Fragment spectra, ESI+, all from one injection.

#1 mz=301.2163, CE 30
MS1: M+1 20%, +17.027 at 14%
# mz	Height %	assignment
217.1226	100	C14H17O2+ (loss of C6H12)
205.1227	98	C13H17O2+ (loss of C7H12)
165.0914	73	C10H13O2+
123.1173	52	C9H15+
175.0759	39	C11H11O2+
301.2162	34	C20H29O2+ precursor
163.0756	33	C10H11O2+
245.1538	28	C16H21O2+ (loss of C4H8)
191.1071	26	C12H15O2+
174.9853	25
203.1071	20	C13H15O2+ (loss of C7H14)
218.1259	17
231.1387	16	C15H19O2+ (loss of C5H10)
109.1018	16	C8H13+
97.1020	13	C7H13+
206.1259	13
177.0917	12	C11H13O2+
219.1385	11	C14H19O2+ (loss of C6H10)
179.1071	10	C11H15O2+
149.1328	10	C11H17+
259.1693	9	C17H23O2+ (loss of C3H6)
189.0916	9	C12H13O2+
217.0318	8
149.0606	8	C9H9O2+
246.1579	6
166.0940	6
69.0707	6	C5H9+
95.0862	6	C7H11+
Result: The ion is C20H29O2+. Likely class: Prenol lipids. Eluted at 12.3 min.

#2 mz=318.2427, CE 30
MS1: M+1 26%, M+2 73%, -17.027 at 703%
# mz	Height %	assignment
180.1022	100	C10H14NO2+
165.0914	99	C10H13O2+
123.1173	91	C9H15+
205.1230	41	C13H17O2+
163.0757	40	C10H11O2+
149.1331	28	C11H17+
301.2165	28	C20H29O2+ (loss of NH3)
106.0658	26	C7H8N+
179.1068	23	C11H15O2+
252.9218	23
245.1545	23	C16H21O2+ (loss of C4H11N)
217.1224	21	C14H17O2+
254.9235	20
132.0449	19	C8H6NO+
318.2440	17	C20H32NO2+ precursor
90.9773	17
150.0546	16	C8H8NO2+
191.1081	16	C12H15O2+
109.1018	16	C8H13+
225.1023	16
111.1179	15	C8H15+
125.0966	15	C8H13O+
254.8893	14
224.9271	14
259.1688	14
177.0914	14	C11H13O2+
149.0597	13	C9H9O2+
231.1383	13	C15H19O2+ (loss of C5H13N)
Result: The ion is C20H32NO2+. Eluted at 12.3 min.

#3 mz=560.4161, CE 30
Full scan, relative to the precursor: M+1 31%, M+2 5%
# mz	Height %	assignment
89.0605	100
133.0863	69
305.2483	36	C20H33O2+
71.0863	31	C5H11+
261.2217	30	C18H29O+
165.0914	28	C10H13O2+
121.0652	25	C8H9O+
57.0707	23	C4H9+
85.1018	19	C6H13+
177.1129	15
147.0805	10	C10H11O+
209.1182	9	C12H17O3+
87.0448	7	C4H7O2+
135.0798	7
416.7397	6
191.2082	6
255.3199	6
304.8624	6
134.0903	6
134.0585	6
150.8705	6
332.2629	6
Result: C30H58NO8+; most likely C30H54O8 as [M+NH4]+. No structure assigned. Eluted at 12.5 min.
Candidates for C30H54O8 [M+NH4]+, with the chance of each: CCCCCCCCCCc1ccc(OCCOCCOCCOCCOCCOCCOCCO)cc1 (in silico) 14% | CCCCCCCC(C)(C)c1ccc(OCCOCCOCCOCCOCCOCCOCCO)cc1 (in silico) 4% | something else 82%

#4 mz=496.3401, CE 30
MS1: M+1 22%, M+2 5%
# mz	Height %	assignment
184.0736	100	C5H15NO4P+
86.0973	7	C5H12N+
185.0766	4
Result: The ion is C24H51NO7P+. Likely class: Glycerophospholipids. Eluted at 12.6 min.

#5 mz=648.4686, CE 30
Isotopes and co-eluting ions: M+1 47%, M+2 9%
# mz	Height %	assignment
89.0604	100
133.0862	69
71.0862	37	C5H11+
85.1019	34	C6H13+
305.2474	28	C20H33O2+
57.0709	27	C4H9+
121.0645	23	C8H9O+
415.2584	21	C21H37NO7+•
485.5385	20
389.1630	18
125.9705	17
71.8762	16
81.1138	15
Result: The ion is C34H66NO10+. Likely class: Phenol ethers. Eluted at 12.8 min.

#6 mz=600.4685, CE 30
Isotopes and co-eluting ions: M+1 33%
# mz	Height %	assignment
89.0606	100	C4H9O2+
133.0863	59	C6H13O3+
71.0863	27	C5H11+
85.1018	25	C6H13+
177.1122	24	C8H17O4+
57.0709	21	C4H9+
73.0656	12	C4H9O+
243.9315	9
Result: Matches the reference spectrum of Polidocanol. Formula C30H62O10, ion [M+NH4]+, structure CCCCCCCCCCCCOCCOCCOCCOCCOCCOCCOCCOCCOCCO. Chain, branch and double-bond positions are not determined. Compound class: Organooxygen compounds. Eluted at 12.8 min.

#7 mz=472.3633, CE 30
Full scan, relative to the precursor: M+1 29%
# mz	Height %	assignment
89.0605	100
133.0865	77
121.0653	72	C8H9O+
165.0908	63	C10H13O2+
315.1814	60	C16H27O6+
71.0862	45	C5H11+
85.1019	42	C6H13+
209.1174	30	C12H17O3+
261.2223	24
305.2489	24
57.0706	20	C4H9+
177.1120	14
301.3132	13
Result: C26H50NO6+; most likely C26H46O6 as [M+NH4]+. No structure assigned. Likely class: Benzene and substituted derivatives. Eluted at 12.8 min.
Candidates for C26H46O6 [M+NH4]+, with the chance of each: CCCCCCCC(C)(C)c1ccc(OCCOCCOCCOCCOCCO)cc1 (in silico) 7% | CCCCCCCCCCc1ccc(OCCOCCOCCOCCOCCO)cc1 (in silico) 6% | something else 87%

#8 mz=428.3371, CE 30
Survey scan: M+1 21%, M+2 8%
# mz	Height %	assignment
121.0650	100	C8H9O+
271.1530	97
89.0606	96
85.1017	65	C6H13+
165.0919	63	C10H13O2+
71.0863	58	C5H11+
133.0864	47
309.2793	46	C20H37O2+
57.0708	26	C4H9+
261.2239	25
347.9363	23
90.9771	23
210.1421	22
108.8994	21
211.0644	19
71.8848	18
51.9341	16
Result: C24H46NO5+; most likely C24H42O5 as [M+NH4]+. No structure assigned. Eluted at 12.8 min.

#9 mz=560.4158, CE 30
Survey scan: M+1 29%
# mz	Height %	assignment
89.0604	100
133.0862	54
71.0862	49	C5H11+
85.1017	35	C6H13+
121.0653	31	C8H9O+
261.2224	26	C18H29O+
305.2492	21	C20H33O2+
57.0708	19	C4H9+
521.8813	15
263.9388	14
182.1454	14
396.8088	13
Result: C30H58NO8+; most likely C30H54O8 as [M+NH4]+. No structure assigned. Eluted at 13.1 min.
Candidates for C30H54O8 [M+NH4]+, with the chance of each: CCCCCCCCCCc1ccc(OCCOCCOCCOCCOCCOCCOCCO)cc1 (in silico) 14% | CCCCCCCC(C)(C)c1ccc(OCCOCCOCCOCCOCCOCCOCCO)cc1 (in silico) 4% | something else 82%

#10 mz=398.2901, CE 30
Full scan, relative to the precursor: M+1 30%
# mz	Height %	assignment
73.0291	100	C3H5O2+
71.0864	77	C5H11+
85.1017	40	C6H13+
57.0707	27	C4H9+
227.1281	26	C12H19O4+
121.0651	22	C8H9O+
165.0926	21
90.9774	16
79.0701	14
355.3624	13
100.9138	13
99.0148	11
65.0347	11
Result: C22H40NO5+; most likely C22H36O5 as [M+NH4]+. No structure assigned. Eluted at 13.1 min.

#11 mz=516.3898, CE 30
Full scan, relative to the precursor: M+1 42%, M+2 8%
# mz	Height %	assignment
89.0606	100
133.0864	72
71.0861	42	C5H11+
165.0916	39	C10H13O2+
121.0651	37	C8H9O+
85.1020	32	C6H13+
261.2209	32
57.0707	29	C4H9+
305.2488	26
87.0448	18	C4H7O2+
384.4121	17
107.8999	14
177.1121	13
82.9398	13
189.8036	13
53.9505	11
Result: C28H54NO7+; most likely C28H50O7 as [M+NH4]+. No structure assigned. Eluted at 13.2 min.
Candidates for C28H50O7 [M+NH4]+, with the chance of each: CCCCCCCCCCc1ccc(OCCOCCOCCOCCOCCOCCO)cc1 10% | something else 90%

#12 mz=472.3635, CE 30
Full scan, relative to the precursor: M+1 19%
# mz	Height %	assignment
133.0863	100
89.0604	90
165.0911	90	C10H13O2+
121.0652	76	C8H9O+
85.1018	48	C6H13+
315.1801	45
57.0709	44	C4H9+
71.0863	41	C5H11+
305.2503	37
173.1329	33	C13H17+
288.9570	32
322.0242	31
391.9742	31
223.0575	29
226.1480	27
109.8654	27
259.8669	25
52.9843	20
Result: C26H50NO6+; most likely C26H46O6 as [M+NH4]+. No structure assigned. Eluted at 13.3 min.

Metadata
Study organism: Reticulitermes speratus
MS platform: Q Exactive
Sample: isolate: PKMC_MT548; tissue: Primary king midgut content; organism: Reticulitermes speratus; sex: male
